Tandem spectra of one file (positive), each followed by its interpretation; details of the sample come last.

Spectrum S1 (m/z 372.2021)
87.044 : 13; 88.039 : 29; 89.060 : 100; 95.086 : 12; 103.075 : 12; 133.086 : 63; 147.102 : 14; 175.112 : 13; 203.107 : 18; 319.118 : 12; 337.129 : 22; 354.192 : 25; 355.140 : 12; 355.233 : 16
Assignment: Tentative composition C18H30NO7+. It comes off at 245 s.
Peaks: 87.044 C4H7O2+ | 88.039 C3H6NO2+ | 89.060 C4H9O2+ | 95.086 C7H11+ | 103.075 C5H11O2+ | 133.086 C6H13O3+ | 147.102 C7H15O3+ | 175.112 C12H15O+ | 203.107 C13H15O2+ | 354.192 C18H28NO6+

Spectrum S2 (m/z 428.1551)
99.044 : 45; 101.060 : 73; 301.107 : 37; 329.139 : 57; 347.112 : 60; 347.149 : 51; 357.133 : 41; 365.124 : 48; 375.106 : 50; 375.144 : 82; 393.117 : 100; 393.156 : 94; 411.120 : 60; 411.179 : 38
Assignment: Ion C19H26NO10+, likely [M+NH4]+ of C19H22O10; structure open. It comes off at 245 s.
Peaks: 99.044 C5H7O2+ | 101.060 C5H9O2+ | 301.107 C17H17O5+ | 347.112 C18H19O7+ | 365.124 C18H21O8+ | 393.117 C19H21O9+

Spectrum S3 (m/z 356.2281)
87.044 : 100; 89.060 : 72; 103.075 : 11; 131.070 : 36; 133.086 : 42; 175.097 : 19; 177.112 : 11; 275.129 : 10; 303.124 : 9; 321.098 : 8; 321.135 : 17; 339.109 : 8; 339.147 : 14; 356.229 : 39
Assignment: Ion C15H34NO8+, likely [M+NH4]+ of C15H30O8; structure open. It comes off at 248 s.
Peaks: 87.044 C4H7O2+ | 89.060 C4H9O2+ | 103.075 C5H11O2+ | 131.070 C6H11O3+ | 133.086 C6H13O3+ | 175.097 C8H15O4+ | 177.112 C8H17O4+ | 356.229 precursor

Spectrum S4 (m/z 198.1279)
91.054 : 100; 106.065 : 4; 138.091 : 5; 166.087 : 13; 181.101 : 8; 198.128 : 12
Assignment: Ion formula C14H16N+; adduct and structure open. Class: Benzene and substituted derivatives. It comes off at 259 s.
Peaks: 91.054 C7H7+ | 106.065 C7H8N+ | 181.101 C14H13+ | 198.128 precursor

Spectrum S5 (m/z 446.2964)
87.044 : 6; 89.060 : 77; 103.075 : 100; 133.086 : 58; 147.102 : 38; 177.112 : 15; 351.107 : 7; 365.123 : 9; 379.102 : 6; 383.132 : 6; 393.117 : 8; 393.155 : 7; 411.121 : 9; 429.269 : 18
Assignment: Ion C19H44NO10+, likely [M+NH4]+ of C19H40O10; structure open. Class: Organooxygen compounds. It comes off at 260 s.
Peaks: 87.044 C4H7O2+ | 89.060 C4H9O2+ | 103.075 C5H11O2+ | 133.086 C6H13O3+ | 147.102 C7H15O3+ | 177.112 C8H17O4+ | 429.269 C19H41O10+
Chance of each structure for C19H40O10 [M+NH4]+: nonaethylene glycol monomethyl ether, COCCOCCOCCOCCOCCOCCOCCOCCOCCO (0.25) | something else (0.75)

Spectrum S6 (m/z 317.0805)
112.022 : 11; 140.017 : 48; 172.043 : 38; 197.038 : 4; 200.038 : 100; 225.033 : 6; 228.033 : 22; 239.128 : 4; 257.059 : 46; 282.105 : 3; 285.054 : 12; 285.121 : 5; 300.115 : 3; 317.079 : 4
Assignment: Ion C12H17N2O6S+, likely [M+H]+ of C12H16N2O6S; structure open. Class: Carboxylic acids and derivatives. It comes off at 260 s.
Peaks: 112.022 C5H6NS+ | 140.017 C6H6NOS+ | 172.043 C7H10NO2S+ | 200.038 C8H10NO3S+ | 225.033 C9H9N2O3S+ | 228.033 C9H10NO4S+ | 257.059 C10H13N2O4S+ | 285.054 C11H13N2O5S+ | 317.079 precursor
Chance of each structure for C12H16N2O6S [M+H]+: COC(=O)CNC(=O)C1CSC2(C(=O)OC)CCC(=O)N12 (in silico) (0.11) | something else (0.89)

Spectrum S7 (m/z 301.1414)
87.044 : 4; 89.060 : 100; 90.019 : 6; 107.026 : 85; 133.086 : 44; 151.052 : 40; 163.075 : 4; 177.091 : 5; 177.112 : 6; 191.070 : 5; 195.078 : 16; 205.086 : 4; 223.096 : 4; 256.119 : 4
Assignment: Ion C12H26ClO6+, likely [M+H]+ of C12H25ClO6; structure open. Class: Organooxygen compounds. It comes off at 264 s.
Peaks: 87.044 C4H7O2+ | 89.060 C4H9O2+ | 107.026 C4H8ClO+ | 133.086 C6H13O3+ | 151.052 C6H12ClO2+ | 177.112 C8H17O4+ | 195.078 C8H16ClO3+
Chance of each structure for C12H25ClO6 [M+H]+: OCCOCCOCCOCCOCCOCCCl (0.48) | something else (0.52)

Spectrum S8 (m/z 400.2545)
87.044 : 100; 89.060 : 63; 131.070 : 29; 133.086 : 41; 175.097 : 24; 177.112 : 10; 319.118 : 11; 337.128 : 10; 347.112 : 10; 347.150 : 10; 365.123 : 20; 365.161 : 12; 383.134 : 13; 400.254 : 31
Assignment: Ion C17H38NO9+, likely [M+NH4]+ of C17H34O9; structure open. It comes off at 264 s.
Peaks: 87.044 C4H7O2+ | 89.060 C4H9O2+ | 131.070 C6H11O3+ | 133.086 C6H13O3+ | 175.097 C8H15O4+ | 177.112 C8H17O4+ | 400.254 precursor

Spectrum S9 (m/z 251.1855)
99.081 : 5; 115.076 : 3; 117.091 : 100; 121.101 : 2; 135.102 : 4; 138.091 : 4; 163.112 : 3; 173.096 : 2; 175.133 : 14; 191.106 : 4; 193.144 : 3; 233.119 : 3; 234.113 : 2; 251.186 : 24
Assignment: Ion C12H27O5+, likely [M+H]+ of C12H26O5; structure open. Class: Organooxygen compounds. It comes off at 268 s.
Peaks: 99.081 C6H11O+ | 117.091 C6H13O2+ | 175.133 C9H19O3+ | 251.186 precursor

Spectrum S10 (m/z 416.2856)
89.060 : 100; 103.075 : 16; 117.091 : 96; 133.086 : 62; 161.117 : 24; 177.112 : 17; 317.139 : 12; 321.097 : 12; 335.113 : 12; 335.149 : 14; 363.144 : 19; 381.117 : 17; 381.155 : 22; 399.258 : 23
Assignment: Ion C18H42NO9+, likely [M+NH4]+ of C18H38O9; structure open. Class: Organooxygen compounds. It comes off at 274 s.
Peaks: 89.060 C4H9O2+ | 103.075 C5H11O2+ | 117.091 C6H13O2+ | 133.086 C6H13O3+ | 161.117 C8H17O3+ | 177.112 C8H17O4+ | 399.258 C18H39O9+

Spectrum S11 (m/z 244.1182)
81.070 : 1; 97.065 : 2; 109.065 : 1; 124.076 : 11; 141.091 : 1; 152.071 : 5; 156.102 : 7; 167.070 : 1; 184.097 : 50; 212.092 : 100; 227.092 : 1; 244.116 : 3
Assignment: Ion C11H18NO5+, likely [M+H]+ of C11H17NO5; structure open. Class: Carboxylic acids and derivatives. It comes off at 276 s.
Peaks: 124.076 C7H10NO+ | 152.071 C8H10NO2+ | 156.102 C8H14NO2+ | 184.097 C9H14NO3+ | 212.092 C10H14NO4+ | 244.116 precursor

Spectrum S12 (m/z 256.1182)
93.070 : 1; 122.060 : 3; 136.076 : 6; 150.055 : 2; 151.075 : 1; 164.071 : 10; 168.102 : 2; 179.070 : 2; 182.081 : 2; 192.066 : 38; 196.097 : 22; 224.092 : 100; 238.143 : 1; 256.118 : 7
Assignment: Ion formula C12H18NO5+; adduct and structure open. It comes off at 277 s.
Peaks: 136.076 C8H10NO+ | 164.071 C9H10NO2+ | 192.066 C10H10NO3+ | 196.097 C10H14NO3+ | 224.092 C11H14NO4+ | 256.118 precursor

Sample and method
Source given for the study: Ocean Environmental Samples
MS platform: Q Exactive
Method: Q Exactive LC-MS
Dataset: 220420 PlumesBlooms EnvMetabOrbi
Keywords: Ocean
